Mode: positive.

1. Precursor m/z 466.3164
big peaks [above 20% of base peak] at m/z 85.0649 [C5H9O+], 87.0442 [C4H7O2+], 89.0598, 93.0699 [C7H9+], 95.0855 [C7H11+], 107.0855 [C8H11+], 109.0650 [C7H9O+], 111.0805 [C7H11O+], 119.0856 [C9H11+], 121.0648, 121.1012, 123.0805, 125.0961, 135.0804, 151.1119 [C10H15O+], 167.1069, 187.1117 [C13H15O+], 205.1224 [C13H17O2+], 207.1378 [C13H19O2+], 381.2429 [C25H33O3+ loss of CH11NO3], 399.2532 [C25H35O4+ loss of CH9NO2], 417.2635 [C25H37O5+ loss of CH7NO].
Annotation: The ion is C26H44NO6+. Confidence 1.00. Retention time: 11.1 min.

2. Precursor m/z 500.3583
big peaks [above 20% of base peak] at m/z 85.0649 [C5H9O+], 93.0700 [C7H9+], 95.0492 [C6H7O+], 95.0856 [C7H11+], 99.0443 [C5H7O2+], 107.0857 [C8H11+], 109.0649 [C7H9O+], 111.0807 [C7H11O+], 119.0858 [C9H11+], 121.1013, 123.0804, 125.0963, 133.1012, 149.0959, 151.1120 [C10H15O+], 167.1069, 169.1223 [C10H17O2+], 179.1070 [C11H15O2+], 183.1021, 207.1381 [C13H19O2+], 249.1491 [C15H21O3+], 267.1593 [C15H23O4+].
Annotation: Ion C27H50NO7+, likely [M+NH4]+ of C27H46O7; structure open. Confidence 0.96. Retention time: 11.0 min.

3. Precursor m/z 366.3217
big peaks [above 20% of base peak] at m/z 85.1013 [C6H13+], 89.0598, 349.2950 [C19H41O5+ loss of NH3].
mid-size peaks [5-20%] at m/z 83.0857 [C6H11+], 87.0441 [C4H7O2+], 87.0805 [C5H11O+], 99.1168 [C7H15+], 103.0754 [C5H11O2+], 131.1067 [C7H15O2+], 133.0859, 141.1638 [C10H21+], 147.1016 [C7H15O3+], 185.1901 [C12H25O+], 229.2163, 243.2320, 287.2581 [C17H35O3+ loss of C2H9NO2].
Annotation: Ion C19H44NO5+, likely [M+NH4]+ of C19H40O5; structure open. Confidence 0.99. Retention time: 10.7 min.

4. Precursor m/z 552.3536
big peaks [above 20% of base peak] at m/z 81.0701 [C6H9+], 85.0649 [C5H9O+], 93.0700 [C7H9+], 95.0492 [C6H7O+], 95.0855 [C7H11+], 99.0441 [C5H7O2+], 107.0856 [C8H11+], 109.0649 [C7H9O+], 111.0805 [C7H11O+], 119.0857 [C9H11+], 121.1012, 123.0805, 125.0962, 127.0753, 133.1013, 135.0805, 149.0962, 151.1120 [C10H15O+], 153.0911, 165.0912, 167.1068, 183.1018.
Annotation: Ion C30H50NO8+, likely [M+NH4]+ of C30H46O8; structure open. Confidence 0.99. Retention time: 10.6 min.

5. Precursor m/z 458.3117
big peaks [above 20% of base peak] at m/z 167.1068, 223.1328 [C13H19O3+], 241.1435 [C13H21O4+].
mid-size peaks [5-20%] at m/z 85.0649 [C5H9O+], 93.0700 [C7H9+], 95.0856 [C7H11+], 97.0649 [C6H9O+], 99.0441 [C5H7O2+], 101.0598 [C5H9O2+], 107.0856 [C8H11+], 109.0649 [C7H9O+], 111.0805 [C7H11O+], 121.1013, 123.0805, 125.0963, 133.1012, 149.0963, 151.1119 [C10H15O+], 165.0912, 179.1068 [C11H15O2+], 183.1018, 205.1225 [C13H17O2+].
Annotation: Ion C24H44NO7+, likely [M+NH4]+ of C24H40O7; structure open. Confidence 0.94. Retention time: 10.5 min.

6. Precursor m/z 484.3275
big peaks [above 20% of base peak] at m/z 81.0701 [C6H9+], 85.0650 [C5H9O+], 93.0699 [C7H9+], 95.0856 [C7H11+], 99.0441 [C5H7O2+], 107.0855 [C8H11+], 109.0649 [C7H9O+], 111.0806 [C7H11O+], 121.1012, 123.0805, 125.0962, 133.1013, 151.1118 [C10H15O+], 165.0912, 167.1068, 183.1019, 205.1224 [C13H17O2+], 207.1378 [C13H19O2+], 223.1326 [C13H19O3+], 263.1642 [C16H23O3+], 417.2625 [C25H37O5+ loss of CH9NO2], 435.2744 [C25H39O6+ loss of CH7NO].
Annotation: The ion is C26H46NO7+. Confidence 0.97. Retention time: 10.7 min.

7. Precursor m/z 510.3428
big peaks [above 20% of base peak] at m/z 85.0649 [C5H9O+], 93.0700 [C7H9+], 95.0492 [C6H7O+], 95.0856 [C7H11+], 99.0441 [C5H7O2+], 107.0856 [C8H11+], 109.0649 [C7H9O+], 111.0806 [C7H11O+], 119.0857 [C9H11+], 121.1013, 123.0806, 125.0962, 133.1013, 135.0806, 149.0962, 151.1119 [C10H15O+], 153.0911, 159.1170 [C12H15+], 165.0912, 167.1069, 179.1066 [C11H15O2+], 183.1020.
Annotation: Ion C28H48NO7+, likely [M+NH4]+ of C28H44O7; structure open. Confidence 0.96. Retention time: 10.6 min.

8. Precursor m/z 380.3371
big peaks [above 20% of base peak] at m/z 85.1013 [C6H13+], 89.0598, 195.1227 [C8H19O5+].
mid-size peaks [5-20%] at m/z 83.0857 [C6H11+], 87.0442 [C4H7O2+], 131.1067 [C7H15O2+], 133.0859, 229.2163, 287.2581 [C17H35O3+ loss of C3H11NO2], 363.3106 [C20H43O5+ loss of NH3].
Annotation: 3,6,9,12-Tetraoxatetracosan-1-ol, CCCCCCCCCCCCOCCOCCOCCOCCO or a close isomer (C20H42O5, [M+NH4]+). Confidence 0.92. Retention time: 10.9 min.
Structure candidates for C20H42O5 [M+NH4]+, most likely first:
  3,6,9,12-Tetraoxatetracosan-1-ol, CCCCCCCCCCCCOCCOCCOCCOCCO, p=33%
  CCCCCCCCCCOCCOCCOCC(C)OCC(C)O (in silico), p=7%
  something else, p=60%

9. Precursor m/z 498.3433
big peaks [above 20% of base peak] at m/z 85.0650 [C5H9O+], 93.0700 [C7H9+], 95.0492 [C6H7O+], 95.0856 [C7H11+], 99.0441 [C5H7O2+], 107.0856 [C8H11+], 109.0649 [C7H9O+], 111.0805 [C7H11O+], 121.1013, 123.0805, 125.0962, 127.0754, 133.1013, 135.0805, 149.0963, 151.1118 [C10H15O+], 153.0912, 165.0913, 167.1068, 183.1019, 207.1381 [C13H19O2+], 267.1598 [C15H23O4+].
Annotation: Ion C27H48NO7+, likely [M+NH4]+ of C27H44O7; structure open. Confidence 0.96. Retention time: 10.5 min.

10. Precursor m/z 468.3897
big peaks [above 20% of base peak] at m/z 85.1013 [C6H13+], 89.0598, 229.2164 [C14H29O2+].
mid-size peaks [5-20%] at m/z 83.0857 [C6H11+], 87.0442 [C4H7O2+], 131.1067 [C7H15O2+], 133.0860, 141.1638 [C10H21+], 177.1124, 273.2426, 451.3628 [C24H51O7+ loss of NH3].
small peaks [below 5%] at m/z 99.1169 [C7H15+], 117.0910 [C6H13O2+], 185.1902 [C12H25O+], 287.2580.
Annotation: Ion C24H54NO7+, likely [M+NH4]+ of C24H50O7; structure open. Confidence 0.98. Retention time: 10.8 min.

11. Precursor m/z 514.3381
big peaks [above 20% of base peak] at m/z 85.0649 [C5H9O+], 93.0699 [C7H9+], 95.0856 [C7H11+], 99.0441 [C5H7O2+], 107.0855 [C8H11+], 109.0649 [C7H9O+], 111.0804 [C7H11O+], 123.0804, 125.0962, 133.1013, 151.1118 [C10H15O+], 167.1069, 169.1225 [C10H17O2+], 183.1018, 233.1538 [C15H21O2+], 251.1643 [C15H23O3+], 283.1908 [C16H27O4+], 415.2465, 433.2578 [C25H37O6+ loss of C2H11NO2].
mid-size peaks [5-20%] at m/z 89.0598, 121.1011, 165.0913.
Annotation: Ion C27H48NO8+, likely [M+NH4]+ of C27H44O8; structure open. Confidence 0.97. Retention time: 10.8 min.

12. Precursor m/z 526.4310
big peaks [above 20% of base peak] at m/z 85.1013 [C6H13+], 89.0598, 133.0860, 509.4057 [C27H57O8+ loss of NH3].
mid-size peaks [5-20%] at m/z 85.0648 [C5H9O+], 87.0442 [C4H7O2+], 93.0699 [C7H9+], 95.0857 [C7H11+], 103.0390 [C4H7O3+], 107.0855 [C8H11+], 109.0648 [C7H9O+], 111.0805 [C7H11O+], 121.1012, 123.0805, 125.0962, 151.1117 [C10H15O+], 167.1067, 177.1124, 183.1018, 327.2018 [C14H31O8+].
small peaks [below 5%] at m/z 99.0441 [C5H7O2+], 111.1169 [C8H15+].
Annotation: Ion C27H60NO8+, likely [M+NH4]+ of C27H56O8; structure open. Confidence 0.92. Retention time: 10.9 min.
Structure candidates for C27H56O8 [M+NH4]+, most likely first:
  CCCCCCCCCCCCCOCCOCCOCCOCCOCCOCCOCCO, p=30%
  CC(C)CCCCCCCCCCOCCOCCOCCOCCOCCOCCOCCO, p=16%
  something else, p=54%

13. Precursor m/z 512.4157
big peaks [above 20% of base peak] at m/z 89.0598 [C4H9O2+], 133.0860, 327.2015 [C14H31O8+].
mid-size peaks [5-20%] at m/z 177.1123 [C8H17O4+].
small peaks [below 5%] at m/z 239.1485 [C10H23O6+], 283.1752 [C12H27O7+].
Annotation: Ion C26H58NO8+, likely [M+NH4]+ of C26H54O8; structure open. Confidence 0.95. Retention time: 10.7 min.
Structure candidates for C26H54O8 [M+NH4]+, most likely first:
  Dodecylheptaglycol, CCCCCCCCCCCCOCCOCCOCCOCCOCCOCCOCCO, p=30%
  CCCCCCCCCCC(C)OCCOCCOCCOCCOCCOCCOCCO (in silico), p=5%
  something else, p=65%

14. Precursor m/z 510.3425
big peaks [above 20% of base peak] at m/z 81.0701 [C6H9+], 85.0650 [C5H9O+], 93.0699 [C7H9+], 95.0492 [C6H7O+], 95.0856 [C7H11+], 99.0442 [C5H7O2+], 107.0856 [C8H11+], 109.0649 [C7H9O+], 111.0805 [C7H11O+], 121.1012, 123.0805, 125.0962, 133.1012, 135.0806, 149.0963, 151.1119 [C10H15O+], 159.1171 [C12H15+], 165.0912, 167.1069, 177.1273 [C12H17O+], 183.1017, 251.1643 [C15H23O3+].
Annotation: Ion C28H48NO7+, likely [M+NH4]+ of C28H44O7; structure open. Confidence 0.95. Retention time: 10.8 min.

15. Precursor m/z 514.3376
big peaks [above 20% of base peak] at m/z 85.0649 [C5H9O+], 93.0699 [C7H9+], 99.0441 [C5H7O2+], 125.0962, 133.1012, 151.1118 [C10H15O+], 169.1224 [C10H17O2+], 233.1538 [C15H21O2+], 251.1643 [C15H23O3+], 415.2479 [C25H35O5+ loss of C2H13NO3], 433.2586 [C25H37O6+ loss of C2H11NO2].
mid-size peaks [5-20%] at m/z 95.0856 [C7H11+], 107.0856 [C8H11+], 109.0649 [C7H9O+], 111.0804 [C7H11O+], 123.0804, 167.1067, 175.1119 [C12H15O+], 179.1066 [C11H15O2+], 183.1019, 283.1903 [C16H27O4+], 397.2375 [C25H33O4+].
Annotation: Ion C27H48NO8+, likely [M+NH4]+ of C27H44O8; structure open. Confidence 0.97. Retention time: 10.7 min.

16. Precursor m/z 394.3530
big peaks [above 20% of base peak] at m/z 85.1014 [C6H13+], 89.0598, 117.0546 [C5H9O3+], 133.0860, 195.1229 [C8H19O5+], 377.3266 [C21H45O5+ loss of NH3].
mid-size peaks [5-20%] at m/z 101.0599 [C5H9O2+], 107.0702 [C4H11O3+], 151.0968 [C6H15O4+], 177.1123, 394.3507 [C21H48NO5+ (precursor)].
small peaks [below 5%] at m/z 95.0854 [C7H11+], 163.0754.
Annotation: Ion C21H48NO5+, likely [M+NH4]+ of C21H44O5; structure open. Confidence 0.93. Retention time: 11.1 min.
Structure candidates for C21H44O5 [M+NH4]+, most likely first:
  2-[2-[2-(2-tridecoxyethoxy)ethoxy]ethoxy]ethanol, CCCCCCCCCCCCCOCCOCCOCCOCCO, p=13%
  2-[2-[2-(2-tridecan-7-yloxyethoxy)ethoxy]ethoxy]ethanol, CCCCCCC(CCCCCC)OCCOCCOCCOCCO, p=6%
  CCCCCCCCCCCC(C)OCCOCCOCCOCCO (in silico), p=4%
  something else, p=77%

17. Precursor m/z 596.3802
big peaks [above 20% of base peak] at m/z 85.0649 [C5H9O+], 93.0699 [C7H9+], 95.0492 [C6H7O+], 95.0855 [C7H11+], 99.0441 [C5H7O2+], 107.0855 [C8H11+], 109.0648 [C7H9O+], 111.0805 [C7H11O+], 119.0856 [C9H11+], 121.1013, 123.0805, 125.0962, 133.1012, 135.0805, 145.1013, 149.0963, 151.1118 [C10H15O+], 153.0910, 159.1169 [C12H15+], 165.0911, 167.1067, 183.1017.
Annotation: Best ion formula, uncertain: C32H54NO9+. Confidence 0.84. Retention time: 10.6 min.

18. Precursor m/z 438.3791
big peaks [above 20% of base peak] at m/z 85.1014 [C6H13+], 89.0599, 133.0860, 239.1491 [C10H23O6+], 421.3528 [C23H49O6+ loss of NH3].
mid-size peaks [5-20%] at m/z 117.0546 [C5H9O3+], 151.0972 [C6H15O4+], 177.1125, 229.2166 [C14H29O2+].
small peaks [below 5%] at m/z 107.0854 [C8H11+], 131.1067 [C7H15O2+], 219.1747 [C15H23O+].
Annotation: Ion C23H52NO6+, likely [M+NH4]+ of C23H48O6; structure open. Confidence 0.95. Retention time: 11.0 min.
Structure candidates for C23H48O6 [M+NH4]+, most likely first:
  2-[2-[2-[2-(2-tridecoxyethoxy)ethoxy]ethoxy]ethoxy]ethanol, CCCCCCCCCCCCCOCCOCCOCCOCCOCCO, p=30%
  something else, p=70%

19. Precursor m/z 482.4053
big peaks [above 20% of base peak] at m/z 85.1014 [C6H13+], 89.0598, 133.0860, 283.1755 [C12H27O7+], 465.3789 [C25H53O7+ loss of NH3].
mid-size peaks [5-20%] at m/z 85.0649 [C5H9O+], 87.0442 [C4H7O2+], 95.0856 [C7H11+], 99.1170 [C7H15+], 141.0911 [C8H13O2+], 141.1638 [C10H21+], 149.0962, 167.1068, 177.1125, 229.2165 [C14H29O2+], 273.2428.
small peaks [below 5%] at m/z 83.0857 [C6H11+], 107.0855 [C8H11+], 117.0911 [C6H13O2+], 121.1014, 125.0957, 151.1121 [C10H15O+].
Annotation: Ion C25H56NO7+, likely [M+NH4]+ of C25H52O7; structure open. Confidence 0.93. Retention time: 11.0 min.
Structure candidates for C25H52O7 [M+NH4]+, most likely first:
  CCCCCCCCCCCCCOCCOCCOCCOCCOCCOCCO, p=30%
  CC(C)CCCCCCCCCCOCCOCCOCCOCCOCCOCCO, p=9%
  something else, p=61%

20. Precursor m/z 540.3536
big peaks [above 20% of base peak] at m/z 81.0701 [C6H9+], 85.0650 [C5H9O+], 93.0699 [C7H9+], 95.0492 [C6H7O+], 95.0856 [C7H11+], 99.0441 [C5H7O2+], 107.0856 [C8H11+], 109.0649 [C7H9O+], 111.0805 [C7H11O+], 119.0857 [C9H11+], 121.1013, 123.0805, 125.0962, 133.1013, 135.0805, 149.0962, 151.1118 [C10H15O+], 153.0912, 165.0912, 167.1067, 183.1018, 207.1379 [C13H19O2+].
Annotation: Ion C29H50NO8+, likely [M+NH4]+ of C29H46O8; structure open. Confidence 0.90. Retention time: 10.7 min.

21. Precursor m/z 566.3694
big peaks [above 20% of base peak] at m/z 85.0650 [C5H9O+], 93.0700 [C7H9+], 95.0492 [C6H7O+], 95.0856 [C7H11+], 99.0441 [C5H7O2+], 107.0856 [C8H11+], 109.0649 [C7H9O+], 111.0805 [C7H11O+], 119.0856 [C9H11+], 121.1013, 123.0805, 125.0962, 133.1012, 135.0805, 145.1013, 149.0963, 151.1119 [C10H15O+], 153.0912, 159.1171 [C12H15+], 165.0911, 167.1068, 183.1019.
Annotation: Ion C31H52NO8+, likely [M+NH4]+ of C31H48O8; structure open. Confidence 0.97. Retention time: 10.5 min.

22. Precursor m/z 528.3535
big peaks [above 20% of base peak] at m/z 85.0649 [C5H9O+], 93.0699 [C7H9+], 95.0492 [C6H7O+], 95.0856 [C7H11+], 99.0441 [C5H7O2+], 107.0856 [C8H11+], 109.0649 [C7H9O+], 111.0805 [C7H11O+], 121.1012, 123.0804, 125.0962, 127.0754, 133.1013, 149.0962, 151.1119 [C10H15O+], 153.0911, 165.0910, 167.1068, 169.1225 [C10H17O2+], 179.1067 [C11H15O2+], 183.1018, 251.1643 [C15H23O3+].
Annotation: Ion C28H50NO8+, likely [M+NH4]+ of C28H46O8; structure open. Confidence 0.95. Retention time: 10.6 min.

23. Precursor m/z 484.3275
big peaks [above 20% of base peak] at m/z 81.0701 [C6H9+], 85.0650 [C5H9O+], 93.0700 [C7H9+], 95.0856 [C7H11+], 99.0441 [C5H7O2+], 107.0856 [C8H11+], 109.0649 [C7H9O+], 111.0805 [C7H11O+], 121.1012, 123.0804, 125.0961, 133.1012, 149.0963, 151.1119 [C10H15O+], 165.0912, 167.1068, 183.1020, 205.1224 [C13H17O2+], 207.1382 [C13H19O2+], 223.1327 [C13H19O3+], 417.2626 [C25H37O5+ loss of CH9NO2], 435.2756 [C25H39O6+ loss of CH7NO].
Annotation: Ion C26H46NO7+, likely [M+NH4]+ of C26H42O7; structure open. Confidence 0.94. Retention time: 10.6 min.

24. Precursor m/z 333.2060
big peaks [above 20% of base peak] at m/z 81.0701 [C6H9+], 85.0649 [C5H9O+], 93.0700 [C7H9+], 95.0856 [C7H11+], 107.0856 [C8H11+], 109.0649 [C7H9O+], 111.0805 [C7H11O+], 121.0649, 123.0805, 125.0962, 133.1013, 135.0805, 145.1013, 151.1118 [C10H15O+], 169.1225 [C10H17O2+], 175.1119 [C12H15O+], 187.1119 [C13H15O+], 203.1068 [C13H15O2+], 205.1224 [C13H17O2+], 297.1851 [C20H25O2+ loss of 2 H2O], 315.1970, 333.2081 [C20H29O4+ (precursor)].
Annotation: The ion is C20H29O4+. Confidence 1.00. Retention time: 10.7 min.

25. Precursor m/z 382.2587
big peaks [above 20% of base peak] at m/z 85.0649 [C5H9O+], 109.0649 [C7H9O+], 111.0805 [C7H11O+], 125.0962, 135.0805, 151.1119 [C10H15O+], 165.0911, 169.1224 [C10H17O2+], 183.1018, 187.1118 [C13H15O+], 203.1068 [C13H15O2+], 251.1640 [C15H23O3+], 297.1852 [C20H25O2+ loss of CH11NO3], 315.1959 [C20H27O3+ loss of CH9NO2], 333.2063 [C20H29O4+ loss of CH7NO].
mid-size peaks [5-20%] at m/z 93.0700 [C7H9+], 95.0857 [C7H11+], 107.0855 [C8H11+], 121.0649, 123.0805, 133.1013, 205.1224 [C13H17O2+].
Annotation: The ion is C21H36NO5+. Confidence 0.99. Retention time: 10.8 min.

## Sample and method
Source given for the study: environmental samples
Instrument: Q Exactive
Study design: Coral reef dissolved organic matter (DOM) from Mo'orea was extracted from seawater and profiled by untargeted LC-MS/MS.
Method: Q Exactive LC-MS/MS, PPL extract
Material: seawater DOM (PPL extract)
Setting: coral reef, Mo'orea
Title: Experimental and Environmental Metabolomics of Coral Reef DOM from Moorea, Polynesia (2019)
